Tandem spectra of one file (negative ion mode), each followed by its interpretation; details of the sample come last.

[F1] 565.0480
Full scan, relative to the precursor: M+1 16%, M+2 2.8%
(78.959, 999) [O3P-], (323.028, 505) [C9H12N2O9P-], (96.969, 463) [H2O4P-], (158.925, 113), (211.001, 105) [C5H8O7P-]
(241.012, 102) [C6H10O8P-], (565.048, 75) [precursor], (111.020, 71) [C4H3N2O2-], (272.957, 62), (386.900, 46)
(504.144, 43), (75.059, 43), (308.251, 42), (319.951, 41), (99.857, 40)
(57.971, 38), (278.293, 38), (150.980, 36) [C3H4O5P-]
-> [M-H]-, C15H24N2O17P2, O=c1nc(O)ccn1C1OC(COP(=O)(O)OP(=O)(O)OC2OC(CO)C(O)C(O)C2O)C(O)C1O, Uridine diphosphate glucose [level 2] Isomers are not excluded. (Nucleosides, nucleotides, and analogues > Pyrimidine nucleotides). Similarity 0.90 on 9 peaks. tR 254 s. Energy setting: 35.

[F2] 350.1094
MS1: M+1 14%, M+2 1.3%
(87.008, 999) [C3H3O3-], (98.061, 174) [C5H8NO-], (170.046, 116) [C7H8NO4-], (150.042, 38), (282.084, 34)
-> Likely formula C13H21NO10 ([M-H]-, ion C13H20NO10-). Class: Organooxygen compounds. Estimated probability 0.97. tR 246 s. Energy setting: 35.
Ranked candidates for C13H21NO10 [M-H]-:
  N-Acetyl-9-O-acetylneuraminic acid, CC(=O)NC1C(O)CC(O)(C(=O)O)OC1C(O)C(O)COC(C)=O (0.47)
  7-O-Acetyl-N-acetylneuraminic acid, CC(=O)NC1C(O)CC(O)(C(=O)O)OC1C(OC(C)=O)C(O)CO (0.10)
  CC(=O)NC(C(O)CC(=O)C(=O)O)C(O)C(O)C(O)COC(C)=O (0.05)
  CC(=O)NC1C(O)CC(O)(C(=O)O)OC1C(O)C(CO)OC(C)=O (0.04)
  CC(=O)NC1C(OC(C)=O)CC(O)(C(=O)O)OC1C(O)C(O)CO (0.03)
  not listed (0.31)

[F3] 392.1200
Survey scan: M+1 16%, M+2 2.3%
(87.008, 999) [C3H3O3-], (98.061, 197) [C5H8NO-], (170.046, 90) [C7H8NO4-], (59.014, 39), (100.040, 22)
-> Likely formula C15H23NO11 ([M-H]-, ion C15H22NO11-). Class: Organooxygen compounds. Estimated probability 0.92. tR 250 s. Energy setting: 35.
Ranked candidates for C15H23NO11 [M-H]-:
  CC(=O)NC1C(O)CC(O)(C(=O)O)OC1C(O)C(COC(C)=O)OC(C)=O (0.18)
  CC(=O)NC1C(O)CC(O)(C(=O)O)OC1C(OC(C)=O)C(O)COC(C)=O (0.12)
  CC(=O)NC(C(O)CC(=O)C(=O)O)C(O)C(OC(C)=O)C(O)COC(C)=O (0.03)
  not listed (0.67)

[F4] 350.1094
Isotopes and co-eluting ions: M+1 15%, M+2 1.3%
(87.008, 999) [C3H3O3-], (98.061, 178) [C5H8NO-], (170.045, 88) [C7H8NO4-], (100.040, 51) [C4H6NO2-]
-> Likely formula C13H21NO10 ([M-H]-, ion C13H20NO10-). Class: Organooxygen compounds. Estimated probability 0.96. tR 252 s. Energy setting: 35.
Ranked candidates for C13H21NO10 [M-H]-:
  N-Acetyl-9-O-acetylneuraminic acid, CC(=O)NC1C(O)CC(O)(C(=O)O)OC1C(O)C(O)COC(C)=O (0.47)
  7-O-Acetyl-N-acetylneuraminic acid, CC(=O)NC1C(O)CC(O)(C(=O)O)OC1C(OC(C)=O)C(O)CO (0.10)
  CC(=O)NC(C(O)CC(=O)C(=O)O)C(O)C(O)C(O)COC(C)=O (0.05)
  CC(=O)NC1C(O)CC(O)(C(=O)O)OC1C(O)C(CO)OC(C)=O (0.04)
  CC(=O)NC1C(OC(C)=O)CC(O)(C(=O)O)OC1C(O)C(O)CO (0.03)
  not listed (0.31)

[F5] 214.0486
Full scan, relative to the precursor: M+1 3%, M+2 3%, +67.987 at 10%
(78.959, 999) [O3P-], (140.011, 282) [C2H7NO4P-], (214.049, 178) [precursor], (152.995, 84) [C3H6O5P-], (177.903, 45)
(150.893, 32), (86.087, 29), (210.093, 28)
-> Composition C5H13NO6P-; not identified further. Class: Glycerophospholipids. Estimated probability 1.00. tR 252 s. Energy setting: 35.

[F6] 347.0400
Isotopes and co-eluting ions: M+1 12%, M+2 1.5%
(78.959, 999) [O3P- metaphosphate], (96.969, 343) [H2O4P- dihydrogen phosphate], (135.031, 176) [C5H3N4O- (piece *n1cnc2c(=O)[nH]cnc21)], (347.040, 156) [precursor], (211.001, 46) [C5H8O7P- (piece *C1OC(COP(=O)(O)O)C(O)C1O)]
(92.025, 29) [C4H2N3-], (150.980, 25) [C3H4O5P-]
-> Putatively Inosine-5'-monophosphate (C10H13N4O8P, [M-H]-): [nH]1cnc2c(ncn2C2OC(COP(=O)(O)O)C(O)C2O)c1=O. (Nucleosides, nucleotides, and analogues / Purine nucleotides). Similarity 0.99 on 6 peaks. tR 257 s. Energy setting: 35.

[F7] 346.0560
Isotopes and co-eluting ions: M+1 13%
(78.959, 999) [O3P-], (211.001, 476) [C5H8O7P-], (134.047, 263) [C5H4N5-], (96.969, 246) [H2O4P-], (135.031, 106) [C5H3N4O-]
(96.960, 41), (192.847, 37), (83.893, 37), (141.854, 32), (128.877, 32)
(183.089, 30), (76.038, 29), (209.264, 27), (132.098, 27)
-> Composition C10H13N5O7P-; not identified further. Class: Purine nucleotides. Estimated probability 1.00. tR 247 s. Energy setting: 35.

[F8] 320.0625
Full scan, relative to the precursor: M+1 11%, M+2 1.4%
(110.024, 999) [C5H4NO2-], (128.035, 223) [C5H6NO3-], (240.051, 200) [C10H10NO6-], (111.008, 113) [C5H3O3-], (86.024, 81) [C3H4NO2-]
(172.061, 26), (146.046, 21), (196.061, 21)
-> Likely formula C11H15NO10 ([M-H]-, ion C11H14NO10-). Class: Carboxylic acids and derivatives. Estimated probability 1.00. tR 250 s. Energy setting: 35.
Ranked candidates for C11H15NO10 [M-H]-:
  O=C(O)CCC(NC(=O)CC(O)(CC(=O)O)C(=O)O)C(=O)O (0.47)
  O=C(O)CCC(NC(=O)C(O)(CC(=O)O)CC(=O)O)C(=O)O (0.30)
  not listed (0.23)

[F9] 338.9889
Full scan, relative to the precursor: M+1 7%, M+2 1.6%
(96.969, 999) [H2O4P-], (78.959, 541) [O3P-], (241.011, 81) [C6H10O8P-], (338.989, 75) [precursor], (158.925, 66)
(176.936, 30)
-> Likely formula C6H14O12P2 ([M-H]-, ion C6H13O12P2-). Class: Organooxygen compounds. Estimated probability 0.99. tR 257 s. Energy setting: 35.
Ranked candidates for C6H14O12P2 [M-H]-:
  Fosfructose, O=P(O)(O)OCC1OC(O)(COP(=O)(O)O)C(O)C1O (0.30)
  1,6-di-O-phosphono-fructose, O=C(COP(=O)(O)O)C(O)C(O)C(O)COP(=O)(O)O (0.14)
  Fructose 2,6-bisphosphate, O=P(O)(O)OCC1OC(CO)(OP(=O)(O)O)C(O)C1O (0.13)
  not listed (0.43)

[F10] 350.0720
(87.008, 999) [C3H3O3-], (98.061, 182) [C5H8NO-], (170.046, 93) [C7H8NO4-], (150.042, 92) [C5H4N5O-], (282.084, 52) [C10H12N5O5-]
-> Likely formula C10H13N5O5 ([M-H+HCOONa]-, ion C11H13N5NaO7-). Another ion of the same compound would help confirm this. Estimated probability 0.92. tR 245 s. Energy setting: 35.

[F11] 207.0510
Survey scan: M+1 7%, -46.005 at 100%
(73.029, 999) [C3H5O2-], (75.008, 955) [C2H3O3-], (135.030, 669) [C4H7O5-], (101.941, 456), (161.045, 456) [C6H9O5-]
(59.014, 337) [C2H3O2-], (73.946, 327), (145.930, 245), (101.024, 245) [C4H5O3-], (149.992, 232)
(117.936, 227), (149.984, 226), (149.999, 188), (75.003, 184), (71.014, 179) [C3H3O2-]
(149.976, 173), (144.045, 148), (118.993, 144), (78.959, 135), (149.969, 127)
(150.007, 118), (56.067, 85)
-> Composition C7H11O7-; not identified further. Estimated probability 0.99. tR 251 s. Energy setting: 35.

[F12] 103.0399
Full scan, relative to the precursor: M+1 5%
(59.014, 999) [C2H3O2-], (57.034, 216) [C3H5O-], (103.040, 178) [precursor], (50.024, 105), (85.931, 100)
-> Composition C4H7O3-; not identified further. Estimated probability 0.92. tR 255 s. Energy setting: 35.

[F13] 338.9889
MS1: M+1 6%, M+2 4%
(96.969, 999) [H2O4P-], (78.959, 512) [O3P-], (241.012, 82) [C6H10O8P-], (338.988, 67) [precursor], (158.925, 56)
(176.936, 33), (138.980, 32), (223.002, 21)
-> Likely formula C6H14O12P2 ([M-H]-, ion C6H13O12P2-). Class: Organooxygen compounds. Estimated probability 0.99. tR 252 s. Energy setting: 35.
Ranked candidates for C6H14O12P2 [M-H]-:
  Fosfructose, O=P(O)(O)OCC1OC(O)(COP(=O)(O)O)C(O)C1O (0.30)
  1,6-di-O-phosphono-fructose, O=C(COP(=O)(O)O)C(O)C(O)C(O)COP(=O)(O)O (0.14)
  Fructose 2,6-bisphosphate, O=P(O)(O)OCC1OC(CO)(OP(=O)(O)O)C(O)C1O (0.13)
  not listed (0.43)

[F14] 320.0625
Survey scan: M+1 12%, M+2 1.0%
(110.024, 999) [C5H4NO2-], (128.035, 248) [C5H6NO3-], (240.051, 158) [C10H10NO6-], (111.008, 75) [C5H3O3-], (86.025, 62) [C3H4NO2-]
(172.061, 32), (196.062, 25), (116.928, 22)
-> Likely formula C11H15NO10 ([M-H]-, ion C11H14NO10-). Class: Carboxylic acids and derivatives. Estimated probability 1.00. tR 255 s. Energy setting: 35.
Ranked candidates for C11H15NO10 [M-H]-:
  O=C(O)CCC(NC(=O)CC(O)(CC(=O)O)C(=O)O)C(=O)O (0.47)
  O=C(O)CCC(NC(=O)C(O)(CC(=O)O)CC(=O)O)C(=O)O (0.30)
  not listed (0.23)

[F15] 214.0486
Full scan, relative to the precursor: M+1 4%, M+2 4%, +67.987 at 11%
(78.959, 999) [O3P-], (140.011, 317) [C2H7NO4P-], (214.048, 170) [precursor], (152.996, 99) [C3H6O5P-], (151.887, 37)
-> Composition C5H13NO6P-; not identified further. Class: Glycerophospholipids. Estimated probability 1.00. tR 247 s. Energy setting: 35.

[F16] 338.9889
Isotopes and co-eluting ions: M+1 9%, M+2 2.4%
(96.969, 999) [H2O4P-], (78.959, 527) [O3P-], (241.012, 68) [C6H10O8P-], (338.988, 66) [precursor], (138.980, 38)
(158.925, 33), (176.936, 30), (65.070, 22)
-> Likely formula C6H14O12P2 ([M-H]-, ion C6H13O12P2-). Class: Organooxygen compounds. Estimated probability 0.99. tR 247 s. Energy setting: 35.
Ranked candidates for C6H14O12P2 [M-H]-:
  Fosfructose, O=P(O)(O)OCC1OC(O)(COP(=O)(O)O)C(O)C1O (0.30)
  1,6-di-O-phosphono-fructose, O=C(COP(=O)(O)O)C(O)C(O)C(O)COP(=O)(O)O (0.14)
  Fructose 2,6-bisphosphate, O=P(O)(O)OCC1OC(CO)(OP(=O)(O)O)C(O)C1O (0.13)
  not listed (0.43)

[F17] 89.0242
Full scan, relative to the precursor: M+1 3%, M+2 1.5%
(89.024, 999) [precursor], (71.014, 32) [C3H3O2-], (87.008, 21), (61.933, 7)
-> Composition C3H5O3-; not identified further. Estimated probability 1.00. tR 257 s. Energy setting: 35.
Ranked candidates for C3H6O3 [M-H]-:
  Lactic acid, CC(O)C(=O)O (0.16)
  Dihydroxyacetone, O=C(CO)CO (0.12)
  not listed (0.72)

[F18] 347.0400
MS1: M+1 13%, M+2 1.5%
(78.959, 999) [O3P- metaphosphate], (96.969, 333) [H2O4P- dihydrogen phosphate], (135.031, 174) [C5H3N4O- (piece *n1cnc2c(=O)[nH]cnc21)], (347.039, 169) [precursor], (211.001, 52)
(150.980, 29) [C3H4O5P-], (92.025, 27) [C4H2N3-]
-> [M-H]- of Inosine-5'-monophosphate (C10H13N4O8P); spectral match. O=c1[nH]cnc2c1ncn2C1OC(COP(=O)(O)O)C(O)C1O. Compound class: Nucleosides, nucleotides, and analogues / Purine nucleotides. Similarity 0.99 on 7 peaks. tR 246 s. Energy setting: 35.

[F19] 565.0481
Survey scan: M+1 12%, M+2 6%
(78.959, 999) [O3P-], (323.028, 562) [C9H12N2O9P-], (96.969, 431) [H2O4P-], (158.925, 126), (241.012, 124) [C6H10O8P-]
(135.031, 108), (111.020, 98) [C4H3N2O2-], (565.048, 97) [precursor], (211.001, 87) [C5H8O7P-], (272.956, 65) [C5H7O9P2-]
(434.349, 57), (101.066, 42), (539.093, 42), (492.905, 41), (229.083, 41)
(56.009, 40), (75.961, 40), (437.125, 40)
-> [M-H]- of Uridine diphosphate glucose (C15H24N2O17P2); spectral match. O=c1nc(O)ccn1C1OC(COP(=O)(O)OP(=O)(O)OC2OC(CO)C(O)C(O)C2O)C(O)C1O Regioisomers cannot be ruled out by MS2. Belongs to Pyrimidine nucleotides. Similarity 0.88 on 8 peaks. tR 249 s. Energy setting: 35.

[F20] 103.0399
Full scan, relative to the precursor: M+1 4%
(59.014, 999) [C2H3O2-], (57.034, 181) [C3H5O-], (103.039, 150) [precursor], (97.968, 113), (65.980, 92)
-> Composition C4H7O3-; not identified further. Estimated probability 0.97. tR 251 s. Energy setting: 35.

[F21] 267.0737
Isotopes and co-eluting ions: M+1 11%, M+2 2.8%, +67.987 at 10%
(135.031, 999) [C5H3N4O-], (267.073, 259) [precursor], (109.897, 61), (62.044, 59), (116.975, 59)
(80.882, 58), (216.157, 55), (92.025, 54) [C4H2N3-], (188.177, 53), (74.064, 52)
-> Composition C10H11N4O5-; not identified further. May be an in-source fragment. Estimated probability 0.97. tR 248 s. Energy setting: 35.

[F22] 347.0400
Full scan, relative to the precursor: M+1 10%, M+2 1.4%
(78.959, 999) [O3P- metaphosphate], (96.969, 327) [H2O4P- dihydrogen phosphate], (135.031, 178) [C5H3N4O- (piece *n1cnc2c(=O)[nH]cnc21)], (347.039, 168) [precursor], (211.001, 59) [C5H8O7P- (piece *C1OC(COP(=O)(O)O)C(O)C1O)]
(92.025, 34) [C4H2N3-], (150.980, 29) [C3H4O5P-], (138.980, 20)
-> [M-H]-, C10H13N4O8P, O=c1[nH]cnc2c1ncn2C1OC(COP(=O)(O)O)C(O)C1O, Inosine-5'-monophosphate [level 2]. (Nucleosides, nucleotides, and analogues > Purine nucleotides). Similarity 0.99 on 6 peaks. tR 252 s. Energy setting: 35.

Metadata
Sample origin: Homo sapiens
Instrument: Thermo Fusion Tribrid Orbitrap
Study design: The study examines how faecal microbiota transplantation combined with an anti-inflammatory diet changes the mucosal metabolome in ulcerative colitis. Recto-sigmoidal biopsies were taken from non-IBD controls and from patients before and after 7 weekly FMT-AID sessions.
Material: colon biopsy
Treatment: none (non-IBD control)
Clinical group: non-IBD control
Sample: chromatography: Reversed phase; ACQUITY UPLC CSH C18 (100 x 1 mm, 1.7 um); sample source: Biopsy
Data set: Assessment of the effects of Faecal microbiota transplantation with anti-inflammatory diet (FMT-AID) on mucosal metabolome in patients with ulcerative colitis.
